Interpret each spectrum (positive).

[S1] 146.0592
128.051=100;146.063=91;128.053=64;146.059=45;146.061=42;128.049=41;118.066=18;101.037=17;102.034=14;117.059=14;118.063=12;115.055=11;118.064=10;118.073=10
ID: Composition C9H8NO+; not identified further. Confidence 0.95.
Peak assignments: 146.061 C9H8NO+ precursor | 146.059 C9H8NO+ precursor | 128.051 C9H6N+ | 128.049 C9H6N+ | 118.066 C8H8N+ | 118.064 C8H8N+ | 102.034 C7H4N+ | 101.037 C8H5+

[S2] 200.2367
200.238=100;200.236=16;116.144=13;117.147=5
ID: Composition C13H30N+; not identified further. Class: Organonitrogen compounds. Confidence 1.00.
Peak assignments: 200.238 C13H30N+ precursor | 200.236 C13H30N+ precursor | 116.144 C7H18N+

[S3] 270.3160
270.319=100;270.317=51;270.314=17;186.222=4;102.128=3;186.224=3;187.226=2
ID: Composition C18H40N+; not identified further. Class: Organonitrogen compounds. Confidence 1.00.
Peak assignments: 270.317 C18H40N+ precursor | 270.314 C18H40N+ precursor | 186.222 C12H28N+ | 102.128 C6H16N+

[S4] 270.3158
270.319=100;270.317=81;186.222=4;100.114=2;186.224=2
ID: Composition C18H40N+; not identified further. Class: Organonitrogen compounds. Confidence 0.93.
Peak assignments: 270.317 C18H40N+ precursor | 186.222 C12H28N+ | 100.114 C6H14N+

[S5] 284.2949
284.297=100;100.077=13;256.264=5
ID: Composition C18H38NO+; not identified further. Confidence 0.90.
Peak assignments: 284.297 C18H38NO+ precursor | 256.264 C16H34NO+ | 100.077 C5H10NO+

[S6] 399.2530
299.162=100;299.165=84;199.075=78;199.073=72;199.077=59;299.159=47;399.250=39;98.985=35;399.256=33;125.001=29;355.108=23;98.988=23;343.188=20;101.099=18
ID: [M+H]+ of C18H39O7P: Tri(butoxyethyl)phosphate, CCCCOCCOP(=O)(OCCOCCCC)OCCOCCCC, or an isomer much like it. Class: Organic phosphoric acids and derivatives. Confidence 0.95.
Peak assignments: 399.250 C18H40O7P+ precursor | 343.188 C14H32O7P+ | 299.162 C12H28O6P+ | 299.159 C12H28O6P+ | 199.073 C6H16O5P+ | 125.001 C2H6O4P+ | 98.985 H4O4P+
Candidates for C18H39O7P [M+H]+, with the chance of each: Tri(butoxyethyl)phosphate, CCCCOCCOP(=O)(OCCOCCCC)OCCOCCCC (0.48) | tris[1-(2-methylpropoxy)ethyl] phosphate, CC(C)COC(C)OP(=O)(OC(C)OCC(C)C)OC(C)OCC(C)C (0.03) | not listed (0.49)

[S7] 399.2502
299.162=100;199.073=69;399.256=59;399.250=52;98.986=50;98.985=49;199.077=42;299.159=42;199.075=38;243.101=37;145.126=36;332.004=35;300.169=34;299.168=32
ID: [M+H]+ of C18H39O7P: Tri(butoxyethyl)phosphate, CCCCOCCOP(=O)(OCCOCCCC)OCCOCCCC, or an isomer much like it. Class: Organic phosphoric acids and derivatives. Confidence 0.95.
Peak assignments: 399.250 C18H40O7P+ precursor | 299.162 C12H28O6P+ | 299.159 C12H28O6P+ | 243.101 C8H20O6P+ | 199.073 C6H16O5P+ | 98.985 H4O4P+
Candidates for C18H39O7P [M+H]+, with the chance of each: Tri(butoxyethyl)phosphate, CCCCOCCOP(=O)(OCCOCCCC)OCCOCCCC (0.44) | tris[1-(2-methylpropoxy)ethyl] phosphate, CC(C)COC(C)OP(=O)(OC(C)OCC(C)C)OC(C)OCC(C)C (0.05) | not listed (0.51)

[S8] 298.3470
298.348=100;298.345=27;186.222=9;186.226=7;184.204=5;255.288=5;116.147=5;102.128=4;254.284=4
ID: Composition C20H44N+; not identified further. Class: Organonitrogen compounds. Confidence 0.93.
Peak assignments: 298.348 C20H44N+ precursor | 298.345 C20H44N+ precursor | 254.284 C17H36N+ | 186.222 C12H28N+ | 184.204 C12H26N+ | 102.128 C6H16N+

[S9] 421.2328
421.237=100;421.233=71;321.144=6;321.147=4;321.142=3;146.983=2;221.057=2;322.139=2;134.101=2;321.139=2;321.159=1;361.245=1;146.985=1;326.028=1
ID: [M+Na]+ of C18H39O7P: Tri(butoxyethyl)phosphate, CCCCOCCOP(=O)(OCCOCCCC)OCCOCCCC. Confidence 1.00.
Peak assignments: 421.237 C18H39NaO7P+ precursor | 421.233 C18H39NaO7P+ precursor | 321.144 C12H27NaO6P+ | 321.142 C12H27NaO6P+ | 146.985 C4H4O4P+
Candidates for C18H39O7P [M+Na]+, with the chance of each: Tri(butoxyethyl)phosphate, CCCCOCCOP(=O)(OCCOCCCC)OCCOCCCC (1.00) | not listed (0.00)

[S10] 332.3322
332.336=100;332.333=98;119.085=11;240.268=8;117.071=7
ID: Composition C23H42N+; not identified further. Confidence 0.93.
Peak assignments: 332.333 C23H42N+ precursor | 240.268 C16H34N+ | 119.085 C9H11+ | 117.071 C9H9+
Candidates, with the chance of each: dodecyl-[(4-ethylphenyl)methyl]-dimethylazanium, CCCCCCCCCCCC[N+](C)(C)Cc1ccc(CC)cc1 as [M]+ (0.09) | Benzyl-dimethyl-tetradecylammonium, CCCCCCCCCCCCCC[N+](C)(C)Cc1ccccc1 as [M]+ (0.05) | N-[(2,3-dimethylphenyl)methyl]tetradecan-1-amine, CCCCCCCCCCCCCCNCc1cccc(C)c1C as [M+H]+ (0.03) | not listed (0.83)

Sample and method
The study covers: Penicillium atramentosum, Vibrio cholerae O1 biovar El Tor
Instrument: timsTOF fleX
Preparation in this study: LC-TIMS-MS/MS and MALDI-TIMS-qTOF imaging on a timsTOF fleX; samples at 1 mg/mL in methanol.
This injection: method: timsTOF fleX
Data set: TIMSCONVERT Raw Data LC-TIMS-MS/MS MALDI-TIMS-qTOF-DD MAALDI-TIMS-qTOF-IMS
MassIVE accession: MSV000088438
